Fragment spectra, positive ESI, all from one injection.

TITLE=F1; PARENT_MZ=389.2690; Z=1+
145.101		8 [C11H13+]
147.116		16 [C11H15+]
165.128		4 [C11H17O+]
199.147		4
213.163		6 [C16H21+]
307.240		5
325.253		44 [C23H33O+ (loss of CH2O2 + H2O)]
326.255		7
335.238		7 [C24H31O+ (loss of 3 H2O)]
353.247		12 [C24H33O2+ (loss of 2 H2O)]
354.254		4
371.258		100 [C24H35O3+ (loss of H2O)]
372.263		26
389.268		8 [C24H37O4+ (precursor)]
END
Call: The ion is C24H37O4+. Likely class: Steroids and steroid derivatives. Observed at 309 s.

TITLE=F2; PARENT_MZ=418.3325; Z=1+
117.071		3
145.065		4 [C10H9O+]
162.091		100 [C10H12NO+]
163.096		13
180.102		13 [C10H14NO2+]
418.333		26 [C26H44NO3+ (precursor)]
END
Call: C26H44NO3+; most likely C26H43NO3 as [M+H]+. No structure assigned. Observed at 439 s.

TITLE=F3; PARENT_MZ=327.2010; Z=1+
89.060		100 [C4H9O2+]
90.063		4
133.085		70 [C6H13O3+]
134.089		6
177.113		33 [C8H17O4+]
178.114		5
221.143		7
239.149		10 [C10H23O6+ (loss of C4H8O2)]
283.175		5 [C12H27O7+ (loss of C2H4O)]
327.201		92 [C14H31O8+ (precursor)]
END
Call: The ion is C14H31O8+. Observed at 141 s.

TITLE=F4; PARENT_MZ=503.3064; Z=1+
87.044		9 [C4H7O2+]
89.060		65 [C4H9O2+]
131.070		5 [C6H11O3+]
133.086		100 [C6H13O3+]
134.090		5
175.096		5 [C8H15O4+]
177.112		63 [C8H17O4+]
178.115		7
221.138		21 [C10H21O5+]
265.164		11 [C12H25O6+]
309.191		5
415.253		7
459.279		6
503.306		95 [C22H47O12+ (precursor)]
END
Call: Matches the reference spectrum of undecaethylene glycol. Formula C22H46O12, ion [M+H]+, structure C(COCCOCCOCCOCCOCCO)OCCOCCOCCOCCOCCO. Observed at 167 s.

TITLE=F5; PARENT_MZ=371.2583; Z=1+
131.085		8 [C10H11+]
145.101		38 [C11H13+]
147.117		54 [C11H15+]
161.135		13
171.117		10 [C13H15+]
187.147		8
197.135		12
213.166		13
307.240		23 [C23H31+ (loss of CH2O2 + H2O)]
325.254		100 [C23H33O+ (loss of CH2O2)]
326.260		28
335.237		13 [C24H31O+ (loss of 2 H2O)]
353.242		31
371.258		88 [C24H35O3+ (precursor)]
END
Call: The ion is C24H35O3+. Likely class: Steroids and steroid derivatives. Possibly formed in the source. Observed at 307 s.

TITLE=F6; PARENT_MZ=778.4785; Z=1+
89.058		18
131.067		4
133.085		23 [C6H13O3+]
177.111		4 [C8H17O4+]
215.128		100 [C11H19O4+]
217.132		5
259.153		6 [C13H23O5+]
285.166		5
303.177		13
348.221		4
661.406		6
679.424		5 [C34H63O13+ (loss of CH9NO4)]
743.442		7 [C35H67O16+ (loss of H2O + NH3)]
778.478		53 [C35H72NO17+ (precursor)]
END
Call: C35H72NO17+; most likely C35H68O17 as [M+NH4]+. No structure assigned. Observed at 241 s.
Structure candidates for C35H68O17 [M+NH4]+, most likely first: 22% O=C(O)CCCCCCCC(=O)OCCOCCOCCOCCOCCOCCOCCOCCOCCOCCOCCOCCOCCO (in silico); 78% something else

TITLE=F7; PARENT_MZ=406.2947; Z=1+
119.085		13 [C9H11+]
145.099		13
149.133		15
199.149		12 [C15H19+]
202.167		10
269.175		11 [C15H25O4+]
325.254		26 [C23H33O+ (loss of CH7NO3)]
327.215		10
353.247		20 [C24H33O2+ (loss of 2 H2O + NH3)]
371.257		100 [C24H35O3+ (loss of H2O + NH3)]
372.265		16 [C24H36O3+•]
389.270		78 [C24H37O4+ (loss of NH3)]
390.273		15
406.301		10
END
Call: C24H40NO4+; most likely C24H36O4 as [M+NH4]+. No structure assigned. Likely class: Steroids and steroid derivatives. Observed at 307 s.
Structure candidates for C24H36O4 [M+NH4]+, most likely first: 40% 3,12-Diketocholanic acid, CC(CCC(=O)O)C1CCC2C3CCC4CC(=O)CCC4(C)C3CC(=O)C12C; 3% 3,7-Diketocholanic acid, CC(CCC(=O)O)C1CCC2C3C(=O)CC4CC(=O)CCC4(C)C3CCC12C; 57% something else

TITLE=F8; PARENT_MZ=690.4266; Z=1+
89.060		10 [C4H9O2+]
133.087		11
177.107		6
215.128		91 [C11H19O4+]
216.133		13
217.131		5
259.160		17
265.157		5 [C19H21O+]
303.179		20 [C15H27O6+]
347.203		7
655.388		5 [C31H59O14+ (loss of H2O + NH3)]
673.402		6 [C31H61O15+ (loss of NH3)]
674.400		6
690.427		100 [C31H64NO15+ (precursor)]
END
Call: C31H64NO15+; most likely C31H60O15 as [M+NH4]+. No structure assigned. Observed at 238 s.
Structure candidates for C31H60O15 [M+NH4]+, most likely first: 19% O=C(O)CCCCCCCC(=O)OCCOCCOCCOCCOCCOCCOCCOCCOCCOCCOCCO (in silico); 81% something else

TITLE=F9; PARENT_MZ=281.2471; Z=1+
79.053		18
81.069		33 [C6H9+]
85.025		18
95.084		26
97.101		34 [C7H13+]
109.101		19 [C8H13+]
123.117		38 [C9H15+]
141.128		100 [C9H17O+]
163.147		18 [C12H19+]
235.239		18
245.226		27 [C18H29+ (loss of 2 H2O)]
253.251		31 [C17H33O+ (loss of CO)]
263.238		20 [C18H31O+ (loss of H2O)]
281.247		28 [C18H33O2+ (precursor)]
END
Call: The ion is C18H33O2+. Observed at 398 s.

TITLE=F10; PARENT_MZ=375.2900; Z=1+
107.083		16
109.102		13
121.102		14
135.116		22 [C10H15+]
159.115		16
161.134		16
163.155		19
175.146		18
215.182		14
321.259		19 [C24H33+ (loss of 3 H2O)]
339.261		17
357.279		100 [C24H37O2+ (loss of H2O)]
358.285		36 [C24H38O2+•]
375.295		22
END
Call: The ion is C24H39O3+. Observed at 382 s.

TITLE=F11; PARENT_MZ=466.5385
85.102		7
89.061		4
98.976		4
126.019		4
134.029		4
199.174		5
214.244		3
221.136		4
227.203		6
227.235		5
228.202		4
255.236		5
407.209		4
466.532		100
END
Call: Not annotated. Observed at 499 s.

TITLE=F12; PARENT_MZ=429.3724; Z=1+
109.102		6 [C8H13+]
151.078		12
163.111		10 [C11H15O+]
164.082		16 [C10H12O2+•]
165.058		10
165.092		100 [C10H13O2+]
166.095		6
167.068		21
177.089		18
205.122		13 [C13H17O2+]
219.135		10
422.276		5
427.314		22
429.371		89 [C29H49O2+ (precursor)]
END
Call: The ion is C29H49O2+. Observed at 553 s.

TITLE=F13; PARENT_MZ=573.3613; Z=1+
85.101		1 [C6H13+]
175.094		1
227.199		1 [C14H27O2+]
255.231		2 [C16H31O2+]
256.231		1
275.104		1
319.137		1
345.149		1 [C14H26NaO8+]
363.162		2 [C14H28NaO9+]
515.354		3
516.353		1
570.415		1
573.362		100 [C28H54NaO10+ (precursor)]
END
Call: C28H54NaO10+; most likely C28H54O10 as [M+Na]+. No structure assigned. Observed at 414 s.
Structure candidates for C28H54O10 [M+Na]+, most likely first: 22% CCCCCCCCCCCCCC(=O)OCCOCCOCCOCCOCCOCCOCC(=O)O (in silico); 78% something else

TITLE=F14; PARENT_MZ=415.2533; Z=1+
87.043		5
89.059		90 [C4H9O2+]
90.065		5
131.070		6 [C6H11O3+]
133.086		100 [C6H13O3+]
177.112		56 [C8H17O4+]
178.117		7
221.137		10 [C10H21O5+]
239.148		4 [C10H23O6+]
265.165		8 [C12H25O6+]
283.175		5 [C12H27O7+]
327.203		8
371.228		9 [C16H35O9+ (loss of C2H4O)]
415.254		98 [C18H39O10+ (precursor)]
END
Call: Putatively Nonaethylene glycol (C18H38O10, [M+H]+): OCCOCCOCCOCCOCCOCCOCCOCCOCCO. Observed at 158 s.

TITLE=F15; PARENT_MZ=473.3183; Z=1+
98.984		3
147.116		3
173.037		6 [C7H10O3P+]
249.068		51 [C13H14O3P+]
250.074		7
305.129		47 [C17H22O3P+]
306.137		7
361.192		100 [C21H30O3P+]
362.198		33
363.198		4
417.254		53 [C25H38O3P+ (loss of C4H8)]
418.260		12
471.329		6
473.318		76 [C29H46O3P+ (precursor)]
END
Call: C29H46O3P+; most likely C29H45O3P as [M+H]+. No structure assigned. Likely class: Benzene and substituted derivatives. Observed at 502 s.
Structure candidates for C29H45O3P [M+H]+, most likely first: 25% CC(C)(C)c1ccc(OP(C)(=O)Oc2ccc(C(C)(C)C)cc2C(C)(C)C)c(C(C)(C)C)c1; 14% bis(2,4-ditert-butylphenyl) methyl phosphite, COP(Oc1ccc(C(C)(C)C)cc1C(C)(C)C)Oc1ccc(C(C)(C)C)cc1C(C)(C)C; 11% Cc1cc(C(C)(C)C)c(OP(O)Oc2ccc(C(C)(C)C)cc2C(C)(C)C)c(C(C)(C)C)c1; 50% something else

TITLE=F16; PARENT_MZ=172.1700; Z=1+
83.085		12 [C6H11+ (loss of C4H11NO)]
84.082		6 [C5H10N+ (loss of C5H12O)]
97.101		4 [C7H13+ (loss of C3H9NO)]
149.940		3
172.168		100 [C10H22NO+ (precursor)]
END
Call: C10H22NO+; most likely C10H21NO as [M+H]+. No structure assigned. Observed at 347 s.
Structure candidates for C10H21NO [M+H]+, most likely first: 7% 5-hydroxy-2-n-pentyl-piperidine, CCCCCC1CCC(O)CN1; 6% 1-[(2R)-piperidin-2-yl]pentan-2-ol, CCCC(O)CC1CCCCN1; 6% 6-pyrrolidin-1-ylhexan-1-ol, OCCCCCCN1CCCC1 (in silico); 81% something else

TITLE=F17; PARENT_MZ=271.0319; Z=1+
92.049		9 [C6H6N+]
108.044		14 [C6H6NO+]
116.027		4 [C3H6N3S+]
156.011		100 [C6H6NO2S+]
157.013		7
271.032		52 [C9H11N4O2S2+ (precursor)]
END
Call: [M+H]+ of sulfamethizole (C9H10N4O2S2); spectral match. Cc1nnc(NS(=O)(=O)c2ccc(N)cc2)s1. Observed at 149 s.

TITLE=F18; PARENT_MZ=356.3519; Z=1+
85.101		7 [C6H13+]
97.100		6
139.113		8
149.130		5
177.167		6
181.121		5
223.041		6
250.190		5
331.312		16
332.297		10
337.265		6
338.341		100 [C22H44NO+ (loss of H2O)]
339.341		27
354.313		7
END
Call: C22H46NO2+; most likely C22H45NO2 as [M+H]+. No structure assigned. Observed at 426 s.

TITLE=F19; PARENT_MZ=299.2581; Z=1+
83.085		9 [C6H11+]
95.086		6 [C7H11+]
97.100		13 [C7H13+]
111.116		10 [C8H15+]
123.117		9 [C9H15+]
125.133		5 [C9H17+]
139.147		5 [C10H19+]
141.127		28 [C9H17O+]
179.180		6 [C13H23+]
245.228		9
253.251		20 [C17H33O+ (loss of CH2O2)]
263.237		21 [C18H31O+ (loss of 2 H2O)]
281.246		13 [C18H33O2+ (loss of H2O)]
299.258		100 [C18H35O3+ (precursor)]
END
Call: The ion is C18H35O3+. Observed at 397 s.

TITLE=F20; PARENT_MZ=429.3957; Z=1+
81.069		3
109.101		100 [C8H13+]
110.104		8
127.111		12
267.267		4
393.371		12 [C26H49O2+ (loss of 2 H2O)]
394.378		7
411.374		5
427.311		6
END
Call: C26H53O4+; most likely C26H52O4 as [M+H]+. No structure assigned. Observed at 502 s.

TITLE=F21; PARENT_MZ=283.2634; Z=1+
81.069		23 [C6H9+]
83.085		28 [C6H11+]
85.101		26 [C6H13+]
95.085		23 [C7H11+]
97.064		32 [C6H9O+]
97.101		29 [C7H13+]
121.101		23 [C9H13+]
135.117		24 [C10H15+]
149.133		33 [C11H17+]
153.128		26 [C10H17O+]
163.148		26
167.142		23
247.242		100 [C18H31+ (loss of 2 H2O)]
265.254		77
END
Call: The ion is C18H35O2+. Likely class: Fatty Acyls. Observed at 386 s.

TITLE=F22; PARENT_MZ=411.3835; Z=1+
81.070		4
97.098		4
109.101		100 [C8H13+]
110.106		13
127.112		18 [C8H15O+]
267.267		3
393.365		11
411.380		8 [C26H51O3+ (precursor)]
END
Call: The ion is C26H51O3+. Observed at 503 s.

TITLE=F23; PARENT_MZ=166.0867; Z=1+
107.050		4 [C7H7O+ (loss of C2H5NO)]
120.080		100 [C8H10N+ (loss of CH2O2)]
121.080		4
125.983		3
131.050		5 [C9H7O+ (loss of H2O + NH3)]
142.972		3
144.980		4
149.059		10 [C9H9O2+ (loss of NH3)]
154.050		3
166.087		27 [C9H12NO2+ (precursor)]
END
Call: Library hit: Phenylalanine; C9H11NO2; [M+H]+; NC(Cc1ccccc1)C(=O)O. Observed at 43 s.

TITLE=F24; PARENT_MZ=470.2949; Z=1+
89.060		75 [C4H9O2+]
102.069		16
124.081		13
131.070		11 [C6H11O3+]
133.085		43 [C6H13O3+]
146.094		10
155.097		15
177.114		45 [C11H15NO+•]
215.127		100 [C11H19O4+]
216.132		23
221.138		18 [C10H21O5+]
336.135		11
435.263		19
453.275		25
END
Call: The ion is C21H44NO10+. Observed at 224 s.

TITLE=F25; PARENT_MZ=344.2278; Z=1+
89.060		35 [C4H9O2+]
133.085		39 [C6H13O3+]
134.089		4
177.111		17 [C8H17O4+]
283.177		4
327.201		100 [C14H31O8+ (loss of NH3)]
328.203		20
329.207		4
344.227		5 [C14H34NO8+ (precursor)]
END
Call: C14H30O8, seen as [M+NH4]+; assigned to heptaethylene glycol, OCCOCCOCCOCCOCCOCCOCCO. Likely class: Organooxygen compounds. Observed at 141 s.
Structure candidates for C14H30O8 [M+NH4]+, most likely first: 97% heptaethylene glycol, OCCOCCOCCOCCOCCOCCOCCO; 3% something else

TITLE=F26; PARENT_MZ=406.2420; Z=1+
83.085		4
93.068		6
107.086		17 [C8H11+]
121.099		8
133.099		4
149.132		100 [C11H17+]
150.137		13
167.139		5
267.202		6
269.175		5 [C15H25O4+]
270.177		6
329.197		41 [C17H29O6+ (loss of C2H7NO2)]
330.205		7
377.205		4
END
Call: C19H36NO8+; most likely C19H32O8 as [M+NH4]+. No structure assigned. Observed at 315 s.

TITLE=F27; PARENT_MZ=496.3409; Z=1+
85.101		9 [C6H13+]
86.102		6
104.108		23 [C5H14NO+]
125.001		10
184.073		100 [C5H15NO4P+]
213.185		6 [C13H25O2+]
258.172		8
417.232		9
417.739		9
437.188		8
472.184		11
478.337		8
489.319		6
496.340		66 [C24H51NO7P+ (precursor)]
END
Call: Lipid: LPC 16:0 (C24H50NO7P, [M+H]+). Observed at 351 s.

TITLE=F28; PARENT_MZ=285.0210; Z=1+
92.050		16 [C6H6N+]
108.044		25 [C6H6NO+]
130.017		3 [C4H5ClN3+]
156.011		100 [C6H6NO2S+]
157.010		6
285.021		52 [C10H10ClN4O2S+ (precursor)]
END
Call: Level 2: Sulfachloropyridazine | C10H9ClN4O2S | [M+H]+ | Nc1ccc(S(=O)(=O)Nc2ccc(Cl)nn2)cc1. Observed at 166 s.

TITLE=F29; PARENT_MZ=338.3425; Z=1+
83.085		5 [C6H11+]
95.085		4 [C7H11+]
97.100		5
100.075		4 [C5H10NO+]
111.117		5 [C8H15+]
114.091		3 [C6H12NO+]
128.106		3 [C7H14NO+]
142.124		5
149.131		3
198.185		3 [C12H24NO+]
303.306		8 [C22H39+ (loss of H2O + NH3)]
321.316		15 [C22H41O+ (loss of NH3)]
322.318		4
338.342		100 [C22H44NO+ (precursor)]
END
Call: C22H44NO+; most likely C22H43NO as [M+H]+. No structure assigned. Likely class: Fatty Acyls. Observed at 502 s.

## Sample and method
Organism or sample type: Homo sapiens
MS platform: maXis
Study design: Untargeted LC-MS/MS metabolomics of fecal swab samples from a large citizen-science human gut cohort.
Clinical group: unhealthy (not otherwise specified)
Extract: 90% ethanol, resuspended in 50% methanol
Material: feces
Data set: AmericanGut3K dataset
MassIVE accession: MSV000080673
